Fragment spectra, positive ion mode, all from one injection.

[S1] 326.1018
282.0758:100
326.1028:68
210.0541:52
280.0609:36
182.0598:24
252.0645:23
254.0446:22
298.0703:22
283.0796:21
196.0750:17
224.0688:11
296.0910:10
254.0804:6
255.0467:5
Ion C18H16NO5+, likely [M+H]+ of C18H15NO5; structure open. RT 2.6 min.
Peak assignments: 182.0598 C12H8NO+ loss of C6H8O4; 196.0750 C13H10NO+ loss of C5H6O4; 210.0541 C13H8NO2+ loss of C5H8O3; 224.0688 C11H12O5+•; 252.0645 C15H10NO3+ loss of C3H6O2; 254.0446 C14H8NO4+ loss of C4H8O; 254.0804 C15H12NO3+ loss of C3H4O2; 280.0609 C16H10NO4+ loss of C2H6O; 282.0758 C16H12NO4+ loss of C2H4O; 296.0910 C17H14NO4+ loss of CH2O; 298.0703 C16H12NO5+ loss of C2H4; 326.1028 C18H16NO5+ precursor

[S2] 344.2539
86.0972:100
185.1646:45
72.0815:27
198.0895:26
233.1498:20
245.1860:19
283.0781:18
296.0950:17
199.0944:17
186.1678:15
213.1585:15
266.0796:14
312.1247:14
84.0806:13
Ion formula C17H34N3O4+; adduct and structure open. RT 2.7 min.
Peak assignments: 72.0815 C4H10N+; 84.0806 C5H10N+; 86.0972 C5H12N+; 185.1646 C10H21N2O+ loss of C7H13NO3; 198.0895 C10H14O4+•; 199.0944 C8H13N3O3+•; 213.1585 C11H21N2O2+ loss of C6H13NO2; 233.1498 C10H21N2O4+ loss of C7H13N; 245.1860 C12H25N2O3+ loss of C5H9NO
Possible structures for C17H33N3O4 [M+H]+ (probability): Leu-Val-Ile, CCC(C)C(NC(=O)C(NC(=O)C(N)CC(C)C)C(C)C)C(=O)O: 16%; Ile-Val-Leu, CCC(C)C(N)C(=O)NC(C(=O)NC(CC(C)C)C(=O)O)C(C)C: 7%; Val-Ile-Leu, CCC(C)C(NC(=O)C(N)C(C)C)C(=O)NC(CC(C)C)C(=O)O: 6%; Ile-Val-Ile, CCC(C)C(N)C(=O)NC(C(=O)NC(C(=O)O)C(C)CC)C(C)C: 6%; other: 65%

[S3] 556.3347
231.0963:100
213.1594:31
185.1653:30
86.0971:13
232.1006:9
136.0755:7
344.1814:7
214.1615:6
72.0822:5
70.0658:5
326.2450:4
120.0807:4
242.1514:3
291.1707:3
Ion C26H46N5O8+, likely [M+H]+ of C26H45N5O8; structure open. RT 2.8 min.
Peak assignments: 70.0658 C4H8N+; 86.0971 C5H12N+; 136.0755 C8H10NO+; 185.1653 C10H21N2O+; 213.1594 C11H21N2O2+; 344.1814 C15H26N3O6+

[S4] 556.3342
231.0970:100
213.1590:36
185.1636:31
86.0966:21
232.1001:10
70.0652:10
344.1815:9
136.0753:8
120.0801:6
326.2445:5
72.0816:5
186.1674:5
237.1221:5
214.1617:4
Ion C26H46N5O8+, likely [M+H]+ of C26H45N5O8; structure open. Likely class: Polypeptides. RT 2.8 min.
Peak assignments: 70.0652 C4H8N+; 72.0816 C4H10N+; 86.0966 C5H12N+; 120.0801 C8H10N+; 136.0753 C8H10NO+; 213.1590 C11H21N2O2+; 231.0970 C9H15N2O5+; 326.2445 C17H32N3O3+; 344.1815 C15H26N3O6+

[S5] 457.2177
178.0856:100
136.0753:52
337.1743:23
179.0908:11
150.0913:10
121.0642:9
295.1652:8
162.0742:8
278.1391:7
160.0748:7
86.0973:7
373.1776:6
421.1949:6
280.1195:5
Ion C21H33N2O9+, likely [M+H]+ of C21H32N2O9; structure open. Likely class: Carboxylic acids and derivatives. RT 2.8 min.
Peak assignments: 86.0973 C5H12N+; 121.0642 C8H9O+; 136.0753 C8H10NO+; 150.0913 C9H12NO+; 160.0748 C10H10NO+; 178.0856 C10H12NO2+; 278.1391 C15H20NO4+ loss of C6H13NO5; 280.1195 C14H18NO5+ loss of C7H15NO4; 295.1652 C15H23N2O4+ loss of C6H10O5; 337.1743 C17H25N2O5+ loss of C4H8O4; 373.1776 C20H25N2O5+ loss of CH8O4; 421.1949 C21H29N2O7+ loss of 2 H2O

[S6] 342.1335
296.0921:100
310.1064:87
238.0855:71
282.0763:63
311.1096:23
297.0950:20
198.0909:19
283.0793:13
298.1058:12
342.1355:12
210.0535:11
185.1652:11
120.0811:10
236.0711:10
Ion formula C19H20NO5+; adduct and structure open. RT 2.8 min.
Peak assignments: 120.0811 C8H10N+; 198.0909 C13H12NO+ loss of C6H8O4; 236.0711 C15H10NO2+ loss of C4H10O3; 238.0855 C15H12NO2+ loss of C4H8O3; 282.0763 C16H12NO4+ loss of C3H8O; 296.0921 C17H14NO4+ loss of C2H6O; 298.1058 C17H16NO4+ loss of C2H4O; 310.1064 C18H16NO4+ loss of CH4O; 342.1355 C19H20NO5+ precursor

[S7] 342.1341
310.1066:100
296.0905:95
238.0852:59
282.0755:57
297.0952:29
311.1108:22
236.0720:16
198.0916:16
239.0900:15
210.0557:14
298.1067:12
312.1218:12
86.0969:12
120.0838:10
Ion formula C19H20NO5+; adduct and structure open. RT 2.9 min.
Peak assignments: 86.0969 C5H12N+; 198.0916 C13H12NO+ loss of C6H8O4; 210.0557 C13H8NO2+ loss of C6H12O3; 238.0852 C15H12NO2+ loss of C4H8O3; 282.0755 C16H12NO4+ loss of C3H8O; 296.0905 C17H14NO4+ loss of C2H6O; 298.1067 C17H16NO4+ loss of C2H4O; 310.1066 C18H16NO4+ loss of CH4O; 312.1218 C18H18NO4+ loss of CH2O

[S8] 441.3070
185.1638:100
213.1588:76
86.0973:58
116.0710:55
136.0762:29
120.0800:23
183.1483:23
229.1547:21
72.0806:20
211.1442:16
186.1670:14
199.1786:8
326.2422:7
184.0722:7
Ion C22H41N4O5+, likely [M+H]+ of C22H40N4O5; structure open. RT 2.9 min.
Peak assignments: 72.0806 C4H10N+; 86.0973 C5H12N+; 116.0710 C5H10NO2+; 120.0800 C8H10N+; 136.0762 C8H10NO+; 183.1483 C10H19N2O+; 185.1638 C10H21N2O+; 211.1442 C11H19N2O2+; 213.1588 C11H21N2O2+; 229.1547 C11H21N2O3+; 326.2422 C17H32N3O3+ loss of C5H9NO2

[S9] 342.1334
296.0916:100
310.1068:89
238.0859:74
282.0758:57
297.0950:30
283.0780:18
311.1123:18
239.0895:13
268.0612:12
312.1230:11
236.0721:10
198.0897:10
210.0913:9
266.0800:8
Ion formula C19H20NO5+; adduct and structure open. RT 2.9 min.
Peak assignments: 198.0897 C10H14O4+•; 210.0913 C14H12NO+ loss of C5H8O4; 238.0859 C15H12NO2+ loss of C4H8O3; 266.0800 C16H12NO3+ loss of C3H8O2; 268.0612 C15H10NO4+ loss of C4H10O; 282.0758 C16H12NO4+ loss of C3H8O; 296.0916 C17H14NO4+ loss of C2H6O; 310.1068 C18H16NO4+ loss of CH4O; 312.1230 C18H18NO4+ loss of CH2O

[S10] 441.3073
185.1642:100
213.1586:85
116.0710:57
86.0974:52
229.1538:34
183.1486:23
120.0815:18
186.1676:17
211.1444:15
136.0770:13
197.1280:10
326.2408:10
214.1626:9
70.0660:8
Ion C22H41N4O5+, likely [M+H]+ of C22H40N4O5; structure open. RT 2.9 min.
Peak assignments: 70.0660 C4H8N+; 86.0974 C5H12N+; 116.0710 C5H10NO2+; 120.0815 C8H10N+; 183.1486 C10H19N2O+; 185.1642 C10H21N2O+; 197.1280 C10H17N2O2+; 211.1444 C11H19N2O2+; 213.1586 C11H21N2O2+; 229.1538 C11H21N2O3+

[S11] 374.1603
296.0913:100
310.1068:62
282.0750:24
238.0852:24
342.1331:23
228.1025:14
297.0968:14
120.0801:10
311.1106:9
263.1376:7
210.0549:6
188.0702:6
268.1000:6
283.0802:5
Ion C20H24NO6+, likely [M+H]+ of C20H23NO6; structure open. RT 2.9 min.
Peak assignments: 120.0801 C8H10N+; 188.0702 C11H10NO2+ loss of C9H14O4; 210.0549 C13H8NO2+ loss of C7H16O4; 228.1025 C14H14NO2+ loss of C6H10O4; 238.0852 C15H12NO2+ loss of C5H12O4; 296.0913 C17H14NO4+ loss of C3H10O2; 310.1068 C18H16NO4+ loss of C2H8O2; 342.1331 C19H20NO5+ loss of CH4O

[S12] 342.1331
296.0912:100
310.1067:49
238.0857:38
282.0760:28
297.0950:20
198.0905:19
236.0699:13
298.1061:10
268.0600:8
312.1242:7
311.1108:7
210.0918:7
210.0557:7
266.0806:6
Ion formula C19H20NO5+; adduct and structure open. RT 3.0 min.
Peak assignments: 198.0905 C13H12NO+ loss of C6H8O4; 210.0557 C13H8NO2+ loss of C6H12O3; 210.0918 C14H12NO+ loss of C5H8O4; 236.0699 C15H10NO2+ loss of C4H10O3; 238.0857 C15H12NO2+ loss of C4H8O3; 266.0806 C16H12NO3+ loss of C3H8O2; 268.0600 C15H10NO4+ loss of C4H10O; 282.0760 C16H12NO4+ loss of C3H8O; 296.0912 C17H14NO4+ loss of C2H6O; 298.1061 C17H16NO4+ loss of C2H4O; 310.1067 C18H16NO4+ loss of CH4O; 312.1242 C18H18NO4+ loss of CH2O

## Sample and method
Instrument: impact
Time: 72 h
Run type: medium control
Medium: Soothill artificial sputum medium
Setting: static 24-well plate, 37 C
Title: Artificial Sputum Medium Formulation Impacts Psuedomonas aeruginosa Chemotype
